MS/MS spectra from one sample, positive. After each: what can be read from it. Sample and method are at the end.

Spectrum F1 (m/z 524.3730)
60.081 5 C3H10N+
86.097 20 C5H12N+
104.107 81 C5H14NO+
105.111 4
125.000 7 C2H6O4P+
184.074 100 C5H15NO4P+
185.077 5
341.305 2
506.362 3
524.373 7 C26H55NO7P+ (precursor)
Assignment: LPC 18:0, C26H54NO7P, [M+H]+; lysophosphatidylcholine by its class-specific fragments. Observed at 5.5 min.

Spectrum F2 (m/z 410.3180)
67.055 4 C5H7+
69.070 14 C5H9+
81.070 38 C6H9+
93.070 10 C7H9+
95.086 22 C7H11+
107.086 14 C8H11+
109.101 22 C8H13+
119.086 5 C9H11+
121.102 15
123.117 11 C9H15+
133.102 5
135.117 14 C10H15+
147.117 5 C11H15+
149.133 8 C11H17+
150.068 27 C9H10O2+•
151.076 100 C9H11O2+
152.079 11
152.084 5
161.133 5 C12H17+
163.076 7 C10H11O2+
177.091 5 C11H13O2+
189.092 30 C12H13O2+
191.107 46 C12H15O2+
192.110 6
203.107 12 C13H15O2+
206.131 12 C13H18O2+•
218.131 5
410.318 27 C28H42O2+ (precursor)
Assignment: The ion is best explained as C28H42O2+. Observed at 6.0 min.

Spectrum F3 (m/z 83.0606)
53.003 3
54.034 4 C3H4N+ (loss of CH3N)
55.038 11
55.055 6
56.050 57 C3H6N+ (loss of HCN)
57.070 5
58.066 3
59.050 15
60.045 3
61.029 6
67.055 1
73.065 3
74.060 4
74.097 14
83.061 100 C4H7N2+ (precursor)
Assignment: Likely formula C4H6N2 ([M+H]+, ion C4H7N2+). (p = 0.98). Observed at 6.0 min.
Possible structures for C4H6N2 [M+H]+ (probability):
- 1-Methylimidazole, Cn1ccnc1 (0.36)
- 4-methylimidazole, Cc1cnc[nH]1 (0.07)
- something else (0.57)

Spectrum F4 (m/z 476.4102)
67.055 16 C5H7+
69.070 43 C5H9+
71.049 15 C4H7O+
81.070 100 C6H9+
83.086 18 C6H11+
93.070 42 C7H9+
95.086 82 C7H11+
105.070 28 C8H9+
107.086 67 C8H11+
109.101 75 C8H13+
119.086 38 C9H11+
121.102 56
123.117 34 C9H15+
125.097 17 C8H13O+
127.112 20 C8H15O+
133.102 39
135.117 45 C10H15+
137.133 14 C10H17+
145.102 22 C11H13+
147.117 33 C11H15+
149.133 28 C11H17+
159.117 28 C12H15+
161.133 23 C12H17+
163.076 13 C10H11O2+
165.091 66 C10H13O2+
173.133 13 C13H17+
175.149 16 C13H19+
189.164 17 C14H21+
Assignment: Likely formula C30H50O3 ([M+NH4]+, ion C30H54NO3+). (p = 0.95). Observed at 5.7 min.

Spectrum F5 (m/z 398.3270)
55.055 26 C4H7+
57.034 49 C3H5O+
57.070 23 C4H9+
60.045 51 C2H6NO+
67.055 37 C5H7+
69.070 35 C5H9+
70.066 41 C4H8N+
79.055 19 C6H7+
80.050 23 C5H6N+
81.070 66 C6H9+
83.086 32 C6H11+
93.070 25 C7H9+
95.086 61 C7H11+
97.101 18 C7H13+
103.039 100 C4H7O3+
107.086 22 C8H11+
109.102 38 C8H13+
110.060 58 C6H8NO+
121.102 21
129.055 23 C6H9O3+
140.144 23 C9H18N+
142.123 21 C8H16NO+
144.081 22 C10H10N+
168.175 27 C11H22N+
180.139 34 C11H18NO+
278.285 99 C19H36N+
279.288 21
306.280 43 C20H36NO+ (loss of C3H8O3)
Assignment: Ion formula probably C23H44NO4+. (p = 0.78). Observed at 5.8 min.

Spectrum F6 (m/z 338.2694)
55.055 12 C4H7+
58.029 24 C2H4NO+
67.055 23 C5H7+
69.070 29 C5H9+
70.065 63 C4H8N+
81.070 39 C6H9+
82.065 14 C5H8N+
83.086 20 C6H11+
84.045 27 C4H6NO+
93.070 20 C7H9+
95.086 38 C7H11+
96.081 13 C6H10N+
97.101 18 C7H13+
107.086 14 C8H11+
109.102 27 C8H13+
121.102 16
126.128 34 C8H16N+
135.117 13 C10H15+
140.144 23 C9H18N+
154.123 12 C9H16NO+
166.159 37 C11H20N+
168.175 57 C11H22N+
180.139 21 C11H18NO+
198.150 100 C11H20NO2+
220.170 17 C14H22NO+
226.180 25 C13H24NO2+
238.180 42 C14H24NO2+
338.269 82 C20H36NO3+ (precursor)
Assignment: The ion is C20H36NO3+. (p = 0.97). Observed at 5.8 min.

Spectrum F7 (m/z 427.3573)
55.055 6 C4H7+
57.070 8 C4H9+
69.070 29 C5H9+
71.086 6 C5H11+
81.070 17 C6H9+
83.086 14 C6H11+
85.029 6 C4H5O2+
95.086 17 C7H11+
97.065 7 C6H9O+
97.101 9 C7H13+
107.086 7 C8H11+
109.065 6 C7H9O+
109.102 16 C8H13+
121.102 7
123.117 7 C9H15+
133.102 6
135.117 5 C10H15+
149.096 5 C10H13O+
151.076 5 C9H11O2+
163.112 5 C11H15O+
164.084 8
165.091 100 C10H13O2+
166.095 8
177.092 5 C11H13O2+
191.107 7 C12H15O2+
205.123 9 C13H17O2+
409.347 8 C29H45O+ (loss of H2O)
427.358 18 C29H47O2+ (precursor)
Assignment: Ion formula probably C29H47O2+. (p = 0.72). Observed at 5.9 min.

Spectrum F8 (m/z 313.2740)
55.055 40 C4H7+
57.070 28 C4H9+
67.055 45 C5H7+
69.070 100 C5H9+
71.086 14 C5H11+
81.070 86 C6H9+
83.086 92 C6H11+
93.070 29 C7H9+
95.086 87 C7H11+
97.065 15 C6H9O+
97.101 86 C7H13+
105.070 13 C8H9+
107.086 32 C8H11+
109.101 57 C8H13+
111.081 13 C7H11O+
111.117 30 C8H15+
119.086 20 C9H11+
121.102 42
123.117 28 C9H15+
133.102 26
135.117 31 C10H15+
147.117 24 C11H15+
149.133 28 C11H17+
161.133 22 C12H17+
163.148 21 C12H19+
175.149 16
245.227 24 C18H29+ (loss of CH8O3)
263.237 25 C18H31O+ (loss of CH6O2)
Assignment: The ion is C19H37O3+. Class: Fatty Acyls. (p = 1.00). Observed at 5.5 min.

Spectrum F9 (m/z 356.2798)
55.055 11 C4H7+
57.070 10 C4H9+
62.061 17 C2H8NO+
67.055 20 C5H7+
69.070 26 C5H9+
70.065 10 C4H8N+
74.024 56 C2H4NO2+
81.070 36 C6H9+
83.086 19 C6H11+
93.070 14 C7H9+
95.086 38 C7H11+
97.101 16 C7H13+
105.070 10 C8H9+
107.086 11 C8H11+
109.101 21 C8H13+
119.086 11 C9H11+
121.102 13
123.117 11 C9H15+
135.117 11 C10H15+
262.253 15 C18H32N+ (loss of C2H6O4)
290.248 13 C19H32NO+ (loss of CH6O3)
292.264 38 C19H34NO+ (loss of CH2O2 + H2O)
310.274 66 C19H36NO2+ (loss of CH2O2)
311.278 15
320.259 20 C20H34NO2+ (loss of 2 H2O)
338.269 100 C20H36NO3+ (loss of H2O)
339.273 23
356.280 10 C20H38NO4+ (precursor)
Assignment: Likely formula C20H37NO4 ([M+H]+, ion C20H38NO4+). (p = 0.96). Observed at 5.8 min.

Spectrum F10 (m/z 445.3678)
55.055 5 C4H7+
57.070 6 C4H9+
69.070 18 C5H9+
71.086 3
81.070 7 C6H9+
83.086 12 C6H11+
95.086 7 C7H11+
97.101 8 C7H13+
109.101 5 C8H13+
111.117 5 C8H15+
123.117 3
149.096 7 C10H13O+
150.068 4
151.076 17 C9H11O2+
163.112 7 C11H15O+
165.091 100 C10H13O2+
166.095 11
175.112 4
177.091 8 C11H13O2+
187.112 3
189.092 3
191.107 12 C12H15O2+
203.107 6 C13H15O2+
205.123 13 C13H17O2+
219.138 3
231.138 3
427.357 5 C29H47O2+ (loss of H2O)
428.329 4
Assignment: Likely formula C29H48O3 ([M+H]+, ion C29H49O3+). (p = 0.84). Observed at 5.7 min.
Possible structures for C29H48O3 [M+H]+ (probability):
- Cc1c(C)c2c(c(C)c1O)CC(=O)C(C)(CCCC(C)CCCC(C)CCCC(C)C)O2 (0.17)
- Cc1c(C)c2c(c(C)c1O)CCC(C)(CCCC(C)CCCC(C)CCCC1(C)CO1)O2 (in silico) (0.06)
- something else (0.77)

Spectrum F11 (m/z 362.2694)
58.029 19 C2H4NO+
67.055 24 C5H7+
69.070 20 C5H9+
70.065 19 C4H8N+
79.055 23 C6H7+
81.070 49 C6H9+
82.065 13 C5H8N+
91.054 23 C7H7+
93.070 30 C7H9+
94.065 25 C6H8N+
95.086 26 C7H11+
96.081 18 C6H10N+
105.070 24 C8H9+
107.086 19 C8H11+
109.102 17 C8H13+
119.086 22 C9H11+
121.102 13
123.081 15 C8H11O+
126.128 22 C8H16N+
131.086 14 C10H11+
133.102 13
142.087 22 C7H12NO2+
166.159 16 C11H20N+
179.144 85 C12H19O+
182.118 18 C10H16NO2+
344.259 19 C22H34NO2+ (loss of H2O)
345.327 12
362.270 100 C22H36NO3+ (precursor)
Assignment: The ion is C22H36NO3+. (p = 1.00). Observed at 5.6 min.

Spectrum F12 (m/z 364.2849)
57.070 27 C4H9+
67.055 18 C5H7+
69.070 26 C5H9+
70.065 17 C4H8N+
71.086 36 C5H11+
81.070 54 C6H9+
83.086 16 C6H11+
89.060 47
93.070 25 C7H9+
95.086 36 C7H11+
97.065 30 C6H9O+
99.081 12 C6H11O+
105.070 13 C8H9+
107.086 28 C8H11+
109.101 22 C8H13+
119.086 17 C9H11+
121.102 18
123.081 14 C8H11O+
133.102 14
135.081 17 C9H11O+
135.117 16 C10H15+
151.097 33
177.128 27 C12H17O+
179.144 20 C12H19O+
319.263 12 C21H35O2+ (loss of CH3NO)
329.248 42 C22H33O2+ (loss of H2O + NH3)
347.258 100 C22H35O3+ (loss of NH3)
364.285 47 C22H38NO3+ (precursor)
Assignment: The ion is C22H38NO3+. (p = 1.00). Observed at 5.7 min.

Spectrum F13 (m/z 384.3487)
55.055 10 C4H7+
57.070 29 C4H9+
67.055 14 C5H7+
69.070 36 C5H9+
71.086 21 C5H11+
81.070 29 C6H9+
83.086 41 C6H11+
85.101 12 C6H13+
92.053 19
93.070 11 C7H9+
95.086 32 C7H11+
97.065 10 C6H9O+
97.101 46 C7H13+
100.076 21 C5H10NO+
107.086 14 C8H11+
109.102 22 C8H13+
111.081 11 C7H11O+
111.117 21 C8H15+
114.092 15 C6H12NO+
121.102 22
123.117 13 C9H15+
128.107 10 C7H14NO+
135.117 19 C10H15+
149.133 16 C11H17+
303.305 24 C22H39+ (loss of CH7NO3)
321.316 31 C22H41O+ (loss of CH5NO2)
338.342 100 C22H44NO+ (loss of CH2O2)
339.346 27
Assignment: Likely formula C23H45NO3 ([M+H]+, ion C23H46NO3+). (p = 0.98). Observed at 5.8 min.

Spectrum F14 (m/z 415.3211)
55.055 16 C4H7+
57.070 21 C4H9+
67.055 23 C5H7+
69.070 61 C5H9+
71.086 15 C5H11+
81.070 50 C6H9+
83.086 43 C6H11+
93.070 21 C7H9+
95.086 50 C7H11+
97.101 34 C7H13+
105.070 13 C8H9+
107.086 16 C8H11+
109.102 31 C8H13+
111.117 16 C8H15+
119.086 17 C9H11+
121.102 19
123.117 17 C9H15+
135.117 12 C10H15+
137.060 27 C8H9O2+
150.068 20 C9H10O2+•
151.076 69 C9H11O2+
153.055 100 C8H9O3+
177.091 19 C11H13O2+
191.107 30 C12H15O2+
291.232 12 C19H31O2+
296.259 20
324.254 18
338.343 11
Assignment: The ion is C27H43O3+. Class: Prenol lipids. (p = 0.99). Observed at 5.8 min.

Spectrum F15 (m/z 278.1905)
58.066 5 C3H8N+
67.055 22 C5H7+
79.054 5 C6H7+
81.070 35 C6H9+
83.086 6 C6H11+
84.081 7 C5H10N+
91.054 41 C7H7+
92.058 4
93.070 8 C7H9+
95.086 29 C7H11+
105.070 32 C8H9+
107.086 7 C8H11+
109.102 17 C8H13+
117.070 27 C9H9+
121.102 8
123.117 8 C9H15+
135.117 5 C10H15+
137.133 6 C10H17+
147.117 6 C11H15+
149.024 10
155.086 6 C12H11+
191.086 12 C15H11+ (loss of C5H13N)
218.109 6 C17H14+•
219.057 37
233.133 47 C18H17+ (loss of C2H7N)
234.136 6
261.221 5
278.191 100 C20H24N+ (precursor)
Assignment: The ion is C20H24N+. Class: Dibenzocycloheptenes. (p = 1.00). Observed at 5.9 min.

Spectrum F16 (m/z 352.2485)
67.055 31 C5H7+
69.070 30 C5H9+
70.066 63 C4H8N+
79.054 16 C6H7+
81.070 44 C6H9+
82.065 20 C5H8N+
83.086 17 C6H11+
93.070 33 C7H9+
94.065 15 C6H8N+
95.086 31 C7H11+
96.081 20 C6H10N+
103.076 55 C5H11O2+
107.086 22 C8H11+
109.102 32 C8H13+
110.060 15 C6H8NO+
114.128 15 C7H16N+
121.102 19
126.128 83 C8H16N+
154.123 29 C9H16NO+
166.159 75 C11H20N+
180.139 34 C11H18NO+
212.165 90 C12H22NO2+
220.170 22 C14H22NO+
240.160 18 C13H22NO3+
252.196 100 C15H26NO2+
253.199 17
312.327 73
352.251 26 C20H34NO4+ (precursor)
Assignment: The ion is C20H34NO4+. (p = 0.96). Observed at 5.9 min.

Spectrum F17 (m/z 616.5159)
67.055 34 C5H7+
69.070 25 C5H9+
81.070 68 C6H9+
83.086 25 C6H11+
93.070 13 C7H9+
95.086 70 C7H11+
97.101 28 C7H13+
107.086 16 C8H11+
109.101 45 C8H13+
111.117 13 C8H15+
119.086 13 C9H11+
121.102 34
123.117 31 C9H15+
133.102 18
135.117 32 C10H15+
137.133 17 C10H17+
147.117 21 C11H15+
161.133 20 C12H17+
165.128 13 C11H17O+
217.195 33 C16H25+
235.206 32 C16H27O+
243.211 13 C18H27+
253.216 16 C16H29O2+
261.221 28 C18H29O+
279.232 100 C18H31O2+
280.235 21
285.243 23 C17H33O3+
297.243 48 C18H33O3+
Assignment: The ion is C35H70NO7+. Class: Fatty Acyls. (p = 1.00). Observed at 5.7 min.

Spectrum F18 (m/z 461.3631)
55.055 18 C4H7+
57.070 31 C4H9+
67.055 17 C5H7+
69.070 68 C5H9+
71.086 20 C5H11+
81.070 76 C6H9+
83.086 41 C6H11+
93.070 18 C7H9+
95.086 75 C7H11+
97.101 34 C7H13+
107.086 25 C8H11+
109.101 71 C8H13+
111.117 19 C8H15+
121.102 30
123.117 36 C9H15+
135.117 18 C10H15+
137.060 17 C8H9O2+
137.133 27 C10H17+
139.076 32 C8H11O2+
147.117 17 C11H15+
151.076 25 C9H11O2+
161.133 17 C12H17+
165.091 100 C10H13O2+
177.092 24 C11H13O2+
205.123 18 C13H17O2+
357.209 19
443.352 20 C29H47O3+ (loss of H2O)
444.359 17
Assignment: The ion is C29H49O4+. (p = 0.99). Observed at 5.9 min.

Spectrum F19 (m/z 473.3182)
57.070 10 C4H9+
249.068 29 C13H14O3P+
250.071 4
305.130 47 C17H22O3P+
306.134 9
361.193 100 C21H30O3P+
362.196 25
417.256 30 C25H38O3P+ (loss of C4H8)
418.259 9
473.318 7 C29H46O3P+ (precursor)
Assignment: Likely formula C29H45O3P ([M+H]+, ion C29H46O3P+). (p = 0.94). Observed at 5.9 min.
Possible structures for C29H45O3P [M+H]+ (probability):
- CC(C)(C)c1ccc(OP(C)(=O)Oc2ccc(C(C)(C)C)cc2C(C)(C)C)c(C(C)(C)C)c1 (0.25)
- bis(2,4-ditert-butylphenyl) methyl phosphite, COP(Oc1ccc(C(C)(C)C)cc1C(C)(C)C)Oc1ccc(C(C)(C)C)cc1C(C)(C)C (0.14)
- Cc1cc(C(C)(C)C)c(OP(O)Oc2ccc(C(C)(C)C)cc2C(C)(C)C)c(C(C)(C)C)c1 (0.11)
- something else (0.50)

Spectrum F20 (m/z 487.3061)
67.055 3
69.070 4
81.070 12 C6H9+
93.070 7 C7H9+
95.086 15 C7H11+
97.101 3
105.070 3
107.086 7 C8H11+
109.102 11 C8H13+
119.086 4
121.102 6
123.117 7 C9H15+
133.102 4
135.117 6 C10H15+
147.117 4
149.133 4
151.076 5 C9H11O2+
151.112 3
169.086 4 C9H13O3+
181.086 4 C10H13O3+
195.102 3
196.074 6
197.082 100 C10H13O4+
198.085 10
219.102 3
231.102 6 C14H15O3+
235.097 5 C13H15O4+
237.113 8 C13H17O4+
Assignment: The ion is C29H43O6+. Class: Prenol lipids. (p = 1.00). Observed at 5.6 min.

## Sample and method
Sample origin: Mus musculus
MS platform: Q-Exactive
Preparation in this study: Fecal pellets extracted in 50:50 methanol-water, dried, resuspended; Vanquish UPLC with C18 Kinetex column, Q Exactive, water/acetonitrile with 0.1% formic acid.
Material: feces
Title: assorted dataset
MassIVE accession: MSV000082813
